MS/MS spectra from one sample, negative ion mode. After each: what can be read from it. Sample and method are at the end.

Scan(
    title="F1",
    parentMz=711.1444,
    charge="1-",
    ms2=[(667.7932,21),(667.1525,999,"C29H31O18- (loss of CO2)"),(625.1403,243,"C27H29O17- (loss of C3H2O3)"),(607.1328,45,"C27H27O16- (loss of C3H4O4)"),(547.1138,27),(445.0761,27),(301.0346,215,"C15H9O7-"),(300.0268,613,"C15H8O7-•"),(178.9974,52),(151.0029,27)]
)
C30H31O20-; most likely C30H32O20 as [M-H]-. No structure assigned. Retention 3.7 min. CE 30.
Chance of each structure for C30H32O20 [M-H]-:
  O=C(O)CC(=O)OCC1OC(OC2C(Oc3c(-c4ccc(O)c(O)c4)oc4cc(O)cc(O)c4c3=O)OC(CO)C(O)C2O)C(O)C(O)C1O (in silico), p=0.14
  O=C(O)CC(=O)OCC1OC(Oc2c(-c3ccc(O)c(O)c3)oc3cc(O)cc(O)c3c2=O)C(OC2OC(CO)C(O)C(O)C2O)C(O)C1O (in silico), p=0.07
  other, p=0.79

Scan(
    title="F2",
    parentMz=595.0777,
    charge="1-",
    ms2=[(595.0784,911,"precursor"),(577.0661,999,"C25H21O14S- (loss of H2O)"),(549.0738,353),(475.1198,63),(433.1069,55),(433.0474,62),(415.0347,481,"C16H15O11S- (loss of C9H8O4)"),(397.0247,199),(369.0276,65,"C15H13O9S-"),(362.1265,49),(258.9928,272),(240.9823,153,"C5H5O11-"),(215.0029,84),(161.0240,234,"C9H5O3-")]
)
Composition C25H23O15S-; not identified further. Retention 3.7 min. CE 30.

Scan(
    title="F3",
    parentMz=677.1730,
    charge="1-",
    ms2=[(677.1754,96,"precursor"),(625.2266,29),(625.1425,36),(515.1335,999,"C29H23O9- (loss of C2H10O8)"),(476.1262,42),(353.0880,769,"C16H17O9-"),(341.0886,264,"C15H17O9-"),(335.0772,85,"C16H15O8-"),(323.0768,85,"C15H15O8-"),(203.0333,50),(191.0555,74,"C7H11O6-"),(179.0344,286,"C9H7O4-"),(173.0453,454,"C7H9O5-"),(135.0450,76,"C8H7O2-")]
)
C31H33O17-; most likely C31H34O17 as [M-H]-. No structure assigned. Retention 3.8 min. CE 30.
Chance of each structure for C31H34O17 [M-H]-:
  O=C(C=Cc1ccc(O)c(O)c1)OC1CC(O)(C(=O)O)CC(O)C1OC(=O)C=Cc1ccc(OC2OC(CO)C(O)C(O)C2O)c(O)c1, p=0.16
  O=C(C=Cc1ccc(OC2OC(CO)C(O)C(O)C2O)c(O)c1)OC1CC(OC(=O)C=Cc2ccc(O)c(O)c2)(C(=O)O)CC(O)C1O, p=0.04
  other, p=0.80

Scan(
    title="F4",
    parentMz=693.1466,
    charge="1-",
    ms2=[(625.1434,126),(515.1259,39),(353.0879,92,"C16H17O9-"),(339.0517,999,"C18H11O7-"),(313.0754,21),(295.0617,135,"C17H11O5-"),(277.0492,40),(269.0799,74),(229.0145,211),(203.0341,23),(191.0590,57),(179.0353,35),(173.0452,49,"C7H9O5-"),(159.0460,28),(147.0442,38)]
)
C34H29O16-; most likely C34H30O16 as [M-H]-. No structure assigned. Retention 3.8 min. CE 30.

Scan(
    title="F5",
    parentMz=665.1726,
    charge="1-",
    ms2=[(665.1777,126,"precursor"),(647.1615,92,"C30H31O16- (loss of H2O)"),(515.1206,106,"C25H23O12- (loss of C5H10O5)"),(383.0989,999,"C17H19O10-"),(382.9979,60),(341.0885,192,"C15H17O9-"),(323.0772,188,"C15H15O8-"),(305.0683,112),(281.0668,665,"C13H13O7-"),(251.0573,145),(221.0452,241,"C11H9O5-"),(179.0343,265,"C9H7O4-"),(173.0462,112,"C7H9O5-"),(161.0236,151,"C9H5O3-"),(135.0440,95,"C8H7O2-")]
)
Composition C30H33O17-; not identified further. Retention 3.8 min. CE 30.

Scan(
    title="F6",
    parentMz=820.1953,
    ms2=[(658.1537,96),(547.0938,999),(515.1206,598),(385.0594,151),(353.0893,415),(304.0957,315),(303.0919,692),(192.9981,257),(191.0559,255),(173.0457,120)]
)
No annotation. Retention 3.8 min. CE 30.

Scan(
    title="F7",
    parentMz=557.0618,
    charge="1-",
    ms2=[(557.0629,252,"precursor"),(516.1209,115),(515.9714,31),(515.1201,357),(403.0354,999,"C15H15O11S- (loss of C7H6O4)"),(333.2269,40),(323.0758,406),(251.0581,99),(241.0026,728,"C6H9O8S-"),(179.0336,270),(153.0192,335,"C7H5O4-")]
)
C22H21O15S-; most likely C22H22O15S as [M-H]-. No structure assigned. Retention 3.8 min. CE 30.
Chance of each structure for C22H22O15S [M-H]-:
  O=C(C=Cc1ccc(O)c(O)c1)OCC1OC(Oc2ccc(C(=O)O)cc2O)C(O)C(OS(=O)(=O)O)C1O (in silico), p=0.10
  other, p=0.90

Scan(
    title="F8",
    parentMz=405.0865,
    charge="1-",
    ms2=[(405.0854,131,"precursor"),(241.0020,999,"C6H9O8S- (loss of C10H12O2)"),(222.9904,113,"C6H7O7S- (loss of C10H14O3)"),(180.9796,84),(138.9716,292)]
)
C16H21O10S-; most likely C16H22O10S as [M-H]-. No structure assigned. Retention 3.9 min. CE 30.
Chance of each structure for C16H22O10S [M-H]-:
  C=CCc1ccc(OC2OC(COS(=O)(=O)O)C(O)C(O)C2O)c(OC)c1 (in silico), p=0.06
  CC(=O)CCc1ccc(OC2OC(COS(=O)(=O)O)C(O)C(O)C2O)cc1 (in silico), p=0.04
  other, p=0.90

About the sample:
Source: Ipomoea batatas
Mass spectrometer: Shimadzu LCMS-9030
Preparation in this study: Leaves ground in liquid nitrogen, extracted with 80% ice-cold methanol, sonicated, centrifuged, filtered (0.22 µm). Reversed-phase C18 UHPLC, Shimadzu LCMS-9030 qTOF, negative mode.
Sample: material: leaves; extract: 80% methanol; method: reversed-phase C18, negative mode, Shimadzu LCMS-9030 qTOF; strain: Bellevue; chromatography: Reversed phase; Shim pack Velox C18 (100 x 2.1 mm, 2.7 um)
Study: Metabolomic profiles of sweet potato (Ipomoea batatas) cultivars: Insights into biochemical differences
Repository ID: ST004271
